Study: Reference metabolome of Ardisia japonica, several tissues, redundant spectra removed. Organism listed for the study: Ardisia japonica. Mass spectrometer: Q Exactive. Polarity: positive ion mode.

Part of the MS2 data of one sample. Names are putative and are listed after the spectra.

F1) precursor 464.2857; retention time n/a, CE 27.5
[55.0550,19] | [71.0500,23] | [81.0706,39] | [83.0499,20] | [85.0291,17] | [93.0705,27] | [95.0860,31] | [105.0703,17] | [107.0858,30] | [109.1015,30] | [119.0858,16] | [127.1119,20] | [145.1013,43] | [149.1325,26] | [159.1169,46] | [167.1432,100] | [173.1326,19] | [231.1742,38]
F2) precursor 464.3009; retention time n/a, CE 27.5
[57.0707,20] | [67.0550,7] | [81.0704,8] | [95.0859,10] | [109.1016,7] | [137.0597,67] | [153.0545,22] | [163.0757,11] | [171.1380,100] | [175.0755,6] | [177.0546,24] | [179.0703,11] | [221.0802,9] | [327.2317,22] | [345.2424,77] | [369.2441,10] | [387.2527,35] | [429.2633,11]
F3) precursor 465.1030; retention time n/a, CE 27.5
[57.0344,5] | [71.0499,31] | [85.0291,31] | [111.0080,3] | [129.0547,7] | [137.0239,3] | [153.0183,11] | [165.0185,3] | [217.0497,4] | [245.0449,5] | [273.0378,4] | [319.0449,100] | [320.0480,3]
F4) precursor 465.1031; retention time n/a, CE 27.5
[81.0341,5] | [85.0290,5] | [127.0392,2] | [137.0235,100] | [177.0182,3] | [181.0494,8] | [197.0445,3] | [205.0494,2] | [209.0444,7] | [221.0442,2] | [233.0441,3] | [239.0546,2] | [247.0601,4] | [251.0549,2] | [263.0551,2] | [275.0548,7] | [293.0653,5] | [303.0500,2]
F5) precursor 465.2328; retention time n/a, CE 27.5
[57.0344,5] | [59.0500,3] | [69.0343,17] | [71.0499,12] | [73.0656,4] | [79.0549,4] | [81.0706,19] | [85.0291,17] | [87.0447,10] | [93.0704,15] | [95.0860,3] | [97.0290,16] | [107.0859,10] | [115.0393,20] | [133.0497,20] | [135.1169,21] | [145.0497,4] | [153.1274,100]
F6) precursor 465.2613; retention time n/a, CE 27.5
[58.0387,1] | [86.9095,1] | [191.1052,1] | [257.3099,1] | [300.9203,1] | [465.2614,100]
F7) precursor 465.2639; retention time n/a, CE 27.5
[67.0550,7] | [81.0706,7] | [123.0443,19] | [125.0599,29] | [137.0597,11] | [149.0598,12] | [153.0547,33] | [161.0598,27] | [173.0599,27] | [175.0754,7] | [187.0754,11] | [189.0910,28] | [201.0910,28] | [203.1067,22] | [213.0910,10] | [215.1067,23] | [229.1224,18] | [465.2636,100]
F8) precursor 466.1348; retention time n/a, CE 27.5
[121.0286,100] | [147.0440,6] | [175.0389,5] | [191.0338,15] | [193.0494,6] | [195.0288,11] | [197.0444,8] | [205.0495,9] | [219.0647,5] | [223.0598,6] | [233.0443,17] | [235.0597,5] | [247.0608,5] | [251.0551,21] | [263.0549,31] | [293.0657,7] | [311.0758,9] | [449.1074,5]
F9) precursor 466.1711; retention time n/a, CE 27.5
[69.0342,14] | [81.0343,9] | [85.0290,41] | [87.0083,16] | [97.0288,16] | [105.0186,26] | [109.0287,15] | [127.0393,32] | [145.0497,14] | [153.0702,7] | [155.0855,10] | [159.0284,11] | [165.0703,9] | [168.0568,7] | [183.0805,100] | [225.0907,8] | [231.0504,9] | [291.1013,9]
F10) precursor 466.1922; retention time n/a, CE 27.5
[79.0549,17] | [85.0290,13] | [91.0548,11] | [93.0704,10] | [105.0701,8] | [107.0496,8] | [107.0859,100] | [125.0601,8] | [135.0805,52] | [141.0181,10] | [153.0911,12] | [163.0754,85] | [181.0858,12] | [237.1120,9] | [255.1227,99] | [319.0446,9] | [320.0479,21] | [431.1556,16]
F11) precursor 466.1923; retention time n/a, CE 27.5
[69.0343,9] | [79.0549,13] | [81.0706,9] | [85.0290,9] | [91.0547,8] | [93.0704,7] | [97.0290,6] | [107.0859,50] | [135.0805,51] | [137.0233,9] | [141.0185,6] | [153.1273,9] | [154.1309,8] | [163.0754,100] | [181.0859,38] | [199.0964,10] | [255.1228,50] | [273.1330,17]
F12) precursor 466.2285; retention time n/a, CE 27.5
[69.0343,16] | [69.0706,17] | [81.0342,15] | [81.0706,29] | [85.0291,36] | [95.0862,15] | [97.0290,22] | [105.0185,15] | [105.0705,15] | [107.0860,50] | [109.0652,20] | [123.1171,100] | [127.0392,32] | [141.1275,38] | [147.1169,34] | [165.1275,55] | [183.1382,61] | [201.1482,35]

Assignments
F1 (464.2857): Formula C22H38O9 ([M+NH4]+), rings plus double bonds: 4. No structure assigned.
Assigned peaks: 55.0550 C4H7+; 71.0500 C4H7O+; 81.0706 C6H9+; 83.0499 C5H7O+; 85.0291 C4H5O2+; 93.0705 C7H9+; 95.0860 C7H11+; 105.0703 C8H9+; 107.0858 C8H11+; 109.1015 C8H13+; 119.0858 C9H11+; 127.1119 C8H15O+; 145.1013 C11H13+; 149.1325 C11H17+; 159.1169 C12H15+; 167.1432 C11H19O+; 173.1326 C13H17+; 231.1742 C16H23O+
F2 (464.3009): C26H42NO6+; most likely C26H38O6 as [M+NH4]+. No structure assigned.
Assigned peaks: 57.0707 C4H9+; 67.0550 C5H7+; 81.0704 C6H9+; 95.0859 C7H11+; 109.1016 C8H13+; 137.0597 C8H9O2+; 153.0545 C8H9O3+; 163.0757 C10H11O2+; 171.1380 C10H19O2+; 175.0755 C11H11O2+; 177.0546 C10H9O3+; 179.0703 C10H11O3+; 221.0802 C12H13O4+; 327.2317 C22H31O2+; 345.2424 C22H33O3+; 387.2527 C24H35O4+; 429.2633 C26H37O5+
F3 (465.1030): C21H20O12, seen as [M+H]+. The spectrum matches Myricitrin, CC1OC(Oc2c(-c3cc(O)c(O)c(O)c3)oc3cc(O)cc(O)c3c2=O)C(O)C(O)C1O (MSI level 2). Stereochemistry is not determined. Belongs to Phenylpropanoids and polyketides / Flavonoids.
Assigned peaks: 57.0344 C3H5O+; 71.0499 C4H7O+; 85.0291 C4H5O2+; 111.0080 C5H3O3+; 129.0547 C6H9O3+; 137.0239 C7H5O3+; 153.0183 C7H5O4+; 165.0185 C8H5O4+; 217.0497 C12H9O4+; 245.0449 C13H9O5+; 319.0449 C15H11O8+
F4 (465.1031): Ion formula C21H21O12+; adduct and structure open. Likely class: Benzene and substituted derivatives.
Assigned peaks: 81.0341 C5H5O+; 85.0290 C4H5O2+; 137.0235 C7H5O3+; 181.0494 C9H9O4+; 209.0444 C10H9O5+; 275.0548 C14H11O6+; 293.0653 C14H13O7+
F5 (465.2328): Ion formula C21H37O11+; adduct and structure open.
Assigned peaks: 57.0344 C3H5O+; 69.0343 C4H5O+; 71.0499 C4H7O+; 79.0549 C6H7+; 81.0706 C6H9+; 85.0291 C4H5O2+; 87.0447 C4H7O2+; 93.0704 C7H9+; 97.0290 C5H5O2+; 107.0859 C8H11+; 115.0393 C5H7O3+; 133.0497 C5H9O4+; 135.1169 C10H15+; 153.1274 C10H17O+
F6 (465.2613): Unassigned.
F7 (465.2639): Best ion formula, uncertain: C29H37O5+.
Assigned peaks: 67.0550 C5H7+; 81.0706 C6H9+; 123.0443 C7H7O2+; 125.0599 C7H9O2+; 137.0597 C8H9O2+; 149.0598 C9H9O2+; 153.0547 C8H9O3+; 161.0598 C10H9O2+; 173.0599 C11H9O2+; 175.0754 C11H11O2+; 187.0754 C12H11O2+; 189.0910 C12H13O2+; 201.0910 C13H13O2+; 203.1067 C13H15O2+; 213.0910 C14H13O2+; 215.1067 C14H15O2+; 229.1224 C15H17O2+; 465.2636 precursor
F8 (466.1348): C21H24NO11+; most likely C21H20O11 as [M+NH4]+. No structure assigned.
Assigned peaks: 121.0286 C7H5O2+; 147.0440 C9H7O2+; 175.0389 C10H7O3+; 191.0338 C10H7O4+; 193.0494 C10H9O4+; 195.0288 C9H7O5+; 197.0444 C9H9O5+; 205.0495 C11H9O4+; 219.0647 C12H11O4+; 223.0598 C11H11O5+; 233.0443 C12H9O5+; 235.0597 C12H11O5+; 247.0608 C13H11O5+; 251.0551 C12H11O6+; 263.0549 C13H11O6+; 293.0657 C14H13O7+; 311.0758 C14H15O8+; 449.1074 C21H21O11+
Ranked candidates for C21H20O11 [M+NH4]+: 13% COc1c(O)cc2c(c1O)C1OC(CO)C(O)C(OC(=O)c3ccc(O)cc3)C1OC2=O (in silico); 7% COc1c(O)cc2c(c1O)C1OC(CO)C(OC(=O)c3ccc(O)cc3)C(O)C1OC2=O; 3% COc1c(O)cc2c(c1O)C1OC(COC(=O)c3ccc(O)cc3)C(O)C(O)C1OC2=O; 3% COc1cc2c(c(O)c1O)C1OC(CO)C(O)C(OC(=O)c3ccc(O)cc3)C1OC2=O (in silico); 74% not listed
F9 (466.1711): C22H28NO10+; most likely C22H24O10 as [M+NH4]+. No structure assigned.
Assigned peaks: 69.0342 C4H5O+; 81.0343 C5H5O+; 85.0290 C4H5O2+; 87.0083 C3H3O3+; 97.0288 C5H5O2+; 105.0186 C3H5O4+; 109.0287 C6H5O2+; 127.0393 C6H7O3+; 145.0497 C6H9O4+; 153.0702 C12H9+; 155.0855 C12H11+; 159.0284 C6H7O5+; 165.0703 C13H9+; 183.0805 C13H11O+; 225.0907 C15H13O2+; 231.0504 C9H11O7+; 291.1013 C19H15O3+
Ranked candidates for C22H24O10 [M+NH4]+: 12% O=C(O)CC(=O)OCC1OC(OCc2cccc(Oc3ccccc3)c2)C(O)C(O)C1O (in silico); 88% not listed
F10 (466.1922): C19H32NO12+; most likely C19H28O12 as [M+NH4]+. No structure assigned.
Assigned peaks: 79.0549 C6H7+; 85.0290 C4H5O2+; 91.0548 C7H7+; 93.0704 C7H9+; 105.0701 C8H9+; 107.0496 C7H7O+; 107.0859 C8H11+; 125.0601 C7H9O2+; 135.0805 C9H11O+; 141.0181 C6H5O4+; 153.0911 C9H13O2+; 163.0754 C10H11O2+; 181.0858 C10H13O3+; 237.1120 C13H17O4+; 255.1227 C13H19O5+; 431.1556 C19H27O11+
F11 (466.1923): C19H32NO12+; most likely C19H28O12 as [M+NH4]+. No structure assigned.
Assigned peaks: 69.0343 C4H5O+; 79.0549 C6H7+; 81.0706 C6H9+; 85.0290 C4H5O2+; 91.0547 C7H7+; 93.0704 C7H9+; 97.0290 C5H5O2+; 107.0859 C8H11+; 135.0805 C9H11O+; 137.0233 C7H5O3+; 141.0185 C6H5O4+; 153.1273 C10H17O+; 163.0754 C10H11O2+; 181.0859 C10H13O3+; 199.0964 C10H15O4+; 255.1228 C13H19O5+; 273.1330 C13H21O6+
F12 (466.2285): C20H36NO11+; most likely C20H32O11 as [M+NH4]+. No structure assigned.
Assigned peaks: 69.0343 C4H5O+; 69.0706 C5H9+; 81.0342 C5H5O+; 81.0706 C6H9+; 85.0291 C4H5O2+; 95.0862 C7H11+; 97.0290 C5H5O2+; 105.0185 C3H5O4+; 105.0705 C8H9+; 107.0860 C8H11+; 109.0652 C7H9O+; 123.1171 C9H15+; 127.0392 C6H7O3+; 141.1275 C9H17O+; 147.1169 C11H15+; 165.1275 C11H17O+; 183.1382 C11H19O2+; 201.1482 C11H21O3+
